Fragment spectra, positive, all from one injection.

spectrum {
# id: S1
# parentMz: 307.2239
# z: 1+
(67.054 m/z, 2003) (C5H7+)
(69.070 m/z, 1270) (C5H9+)
(79.054 m/z, 673) (C6H7+)
(81.070 m/z, 3059) (C6H9+)
(83.049 m/z, 1218) (C5H7O+)
(83.085 m/z, 1148) (C6H11+)
(93.070 m/z, 1232) (C7H9+)
(95.085 m/z, 3811) (C7H11+)
(97.101 m/z, 702) (C7H13+)
(107.085 m/z, 1075) (C8H11+)
(109.101 m/z, 2192) (C8H13+)
(111.044 m/z, 3362) (C6H7O2+)
(121.101 m/z, 1630) (C9H13+)
(123.116 m/z, 1129) (C9H15+)
(135.116 m/z, 1047) (C10H15+)
(251.236 m/z, 1002)
(279.231 m/z, 627)
(307.224 m/z, 10000) (C17H32NaO3+ precursor)
}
The ion is C17H32NaO3+. This ion alone may not settle the call. Retention 11.3 min.

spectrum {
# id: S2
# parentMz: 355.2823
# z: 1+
(55.054 m/z, 253) (C4H7+)
(57.070 m/z, 430) (C4H9+)
(69.070 m/z, 593) (C5H9+)
(71.085 m/z, 247) (C5H11+)
(81.070 m/z, 566) (C6H9+)
(83.085 m/z, 509) (C6H11+)
(93.070 m/z, 290) (C7H9+)
(95.085 m/z, 525) (C7H11+)
(97.101 m/z, 381) (C7H13+)
(107.085 m/z, 301) (C8H11+)
(109.101 m/z, 367) (C8H13+)
(121.101 m/z, 362) (C9H13+)
(133.101 m/z, 263) (C10H13+)
(135.116 m/z, 263) (C10H15+)
(263.235 m/z, 253) (C18H31O+ (C3H8O3 lost))
(291.231 m/z, 896) (C19H31O2+ (C2H8O2 lost))
(305.246 m/z, 1128) (C20H33O2+ (CH6O2 lost))
(355.281 m/z, 10000) (C21H39O4+ precursor)
}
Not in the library, but it fragments like Isorangiformic acid (CCCCCCCCCCCCCCC(C(=O)O)C(CC(=O)O)C(=O)OC) offset by -31.9898 = -O2. (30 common, 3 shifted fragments) Likely C21H38O4, observed as [M+H]+. The link is tentative. Retention 11.3 min.

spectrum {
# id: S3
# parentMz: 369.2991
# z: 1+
(67.054 m/z, 2756) (C5H7+)
(69.070 m/z, 3093) (C5H9+)
(79.054 m/z, 1483) (C6H7+)
(81.070 m/z, 4763) (C6H9+)
(83.085 m/z, 3044) (C6H11+)
(93.070 m/z, 3196) (C7H9+)
(95.085 m/z, 5156) (C7H11+)
(97.101 m/z, 2113) (C7H13+)
(107.085 m/z, 2986) (C8H11+)
(109.101 m/z, 3418) (C8H13+)
(121.101 m/z, 6460) (C9H13+)
(123.117 m/z, 1721) (C9H15+)
(135.117 m/z, 4338) (C10H15+)
(149.132 m/z, 2126) (C11H17+)
(287.235 m/z, 1788)
(305.246 m/z, 10000)
(319.261 m/z, 2078)
(337.272 m/z, 2429)
}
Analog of MG 18:3; mass difference +16.0313, +CH4. (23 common, 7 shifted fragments) Formula C22H40O4, [M+H]+. Treat the relationship as a lead only. Retention 11.1 min.

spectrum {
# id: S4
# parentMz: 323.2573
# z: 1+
(55.054 m/z, 4183) (C4H7+)
(57.070 m/z, 2742) (C4H9+)
(67.054 m/z, 2409) (C5H7+)
(69.070 m/z, 10000) (C5H9+)
(81.070 m/z, 5510) (C6H9+)
(83.085 m/z, 7592) (C6H11+)
(93.070 m/z, 2297) (C7H9+)
(95.085 m/z, 6130) (C7H11+)
(97.101 m/z, 5249) (C7H13+)
(107.085 m/z, 2334) (C8H11+)
(109.101 m/z, 4173) (C8H13+)
(111.116 m/z, 2560) (C8H15+)
(121.101 m/z, 2792) (C9H13+)
(123.116 m/z, 2715) (C9H15+)
(133.101 m/z, 2414) (C10H13+)
(135.116 m/z, 2258) (C10H15+)
(263.236 m/z, 3053) (C18H31O+ (C2H4O2 lost))
(291.231 m/z, 6337) (C19H31O2+ (CH4O lost))
}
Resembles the [M+H-H2O]+ spectrum of FA 18:1;O methyl ester (m/z 295.2632); the precursor differs by +CO. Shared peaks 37, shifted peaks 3. That gives C20H35O3+. Retention 11.3 min.

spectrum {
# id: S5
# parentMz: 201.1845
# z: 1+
(55.054 m/z, 2546) (C4H7+)
(57.070 m/z, 7144) (C4H9+)
(69.070 m/z, 8750) (C5H9+)
(71.085 m/z, 4502) (C5H11+)
(75.044 m/z, 3433) (C3H7O2+)
(81.070 m/z, 2954) (C6H9+)
(83.085 m/z, 5596) (C6H11+)
(85.101 m/z, 2399) (C6H13+)
(95.085 m/z, 5063) (C7H11+)
(97.101 m/z, 2271) (C7H13+)
(103.075 m/z, 2054) (C5H11O2+ (C7H14 lost))
(109.101 m/z, 2605) (C8H13+ (C4H12O2 lost))
(117.091 m/z, 1484) (C6H13O2+ (C6H12 lost))
(131.106 m/z, 2000) (C7H15O2+ (C5H10 lost))
(145.101 m/z, 1466)
(159.117 m/z, 1719)
(159.137 m/z, 1332) (C9H19O2+ (C3H6 lost))
(201.185 m/z, 10000) (C12H25O2+ precursor)
}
The ion is C12H25O2+. Retention 11.2 min.

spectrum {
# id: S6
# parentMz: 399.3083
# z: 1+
(67.054 m/z, 735) (C5H7+)
(69.070 m/z, 609) (C5H9+)
(81.070 m/z, 1603) (C6H9+)
(83.085 m/z, 654) (C6H11+)
(95.085 m/z, 2148) (C7H11+)
(97.101 m/z, 568) (C7H13+)
(107.085 m/z, 400) (C8H11+)
(109.101 m/z, 1487) (C8H13+)
(121.101 m/z, 648) (C9H13+)
(123.116 m/z, 863) (C9H15+)
(133.101 m/z, 420) (C10H13+)
(135.116 m/z, 598) (C10H15+)
(137.132 m/z, 405) (C10H17+)
(289.251 m/z, 623) (C20H33O+)
(317.246 m/z, 1528) (C21H33O2+ (C2H10O3 lost))
(321.278 m/z, 731) (C21H37O2+ (C2H6O3 lost))
(335.257 m/z, 1356) (C21H35O3+ (C2H8O2 lost))
(399.307 m/z, 10000) (C23H43O5+ precursor)
}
Likely formula C23H42O5 ([M+H]+, ion C23H43O5+). Retention 11.4 min.

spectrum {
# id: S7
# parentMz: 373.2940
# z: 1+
(67.054 m/z, 1244) (C5H7+)
(69.070 m/z, 1104) (C5H9+)
(81.070 m/z, 2203) (C6H9+)
(83.085 m/z, 1328) (C6H11+)
(93.070 m/z, 1893) (C7H9+)
(95.085 m/z, 1998) (C7H11+)
(97.101 m/z, 992) (C7H13+)
(107.085 m/z, 1488) (C8H11+)
(109.101 m/z, 1268) (C8H13+)
(121.101 m/z, 3337) (C9H13+)
(135.116 m/z, 2263) (C10H15+)
(147.116 m/z, 814) (C11H15+)
(149.132 m/z, 1271) (C11H17+)
(245.226 m/z, 1174) (C18H29+)
(263.236 m/z, 1650) (C18H31O+)
(273.221 m/z, 1194) (C19H29O+)
(291.231 m/z, 10000) (C19H31O2+ (C2H10O3 lost))
(323.257 m/z, 1824) (C20H35O3+ (CH6O2 lost))
}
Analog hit: Nephromopsic acid | CCCCCCCCCCCCCC1OC(=O)C(C)C1C(=O)O | [M+CH3OH+H]+ | delta +14.0157 | +CH2. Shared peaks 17, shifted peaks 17. Formula C20H36O4, [M+CH3OH+H]+. Treat the relationship as a lead only. Retention 11.3 min.

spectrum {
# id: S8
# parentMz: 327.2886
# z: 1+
(55.054 m/z, 2239) (C4H7+)
(57.070 m/z, 3418) (C4H9+)
(69.070 m/z, 9438) (C5H9+)
(81.070 m/z, 4983) (C6H9+)
(83.085 m/z, 7471) (C6H11+)
(95.085 m/z, 10000) (C7H11+)
(97.101 m/z, 6177) (C7H13+)
(107.085 m/z, 2661) (C8H11+)
(109.101 m/z, 8999) (C8H13+)
(111.116 m/z, 5088) (C8H15+)
(121.101 m/z, 2369) (C9H13+)
(123.116 m/z, 6724) (C9H15+)
(135.116 m/z, 2539) (C10H15+)
(137.132 m/z, 9072) (C10H17+)
(149.132 m/z, 4199) (C11H17+)
(163.148 m/z, 2297) (C12H19+)
(263.200 m/z, 2166)
(327.290 m/z, 2256) (C20H39O3+ precursor)
}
The ion is C20H39O3+. Retention 11.4 min.

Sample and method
Source given for the study: environmental samples
Extract: PPL solid-phase extraction
Method: laboratory 16
Material: algae extract 5% in marine DOM
Dataset: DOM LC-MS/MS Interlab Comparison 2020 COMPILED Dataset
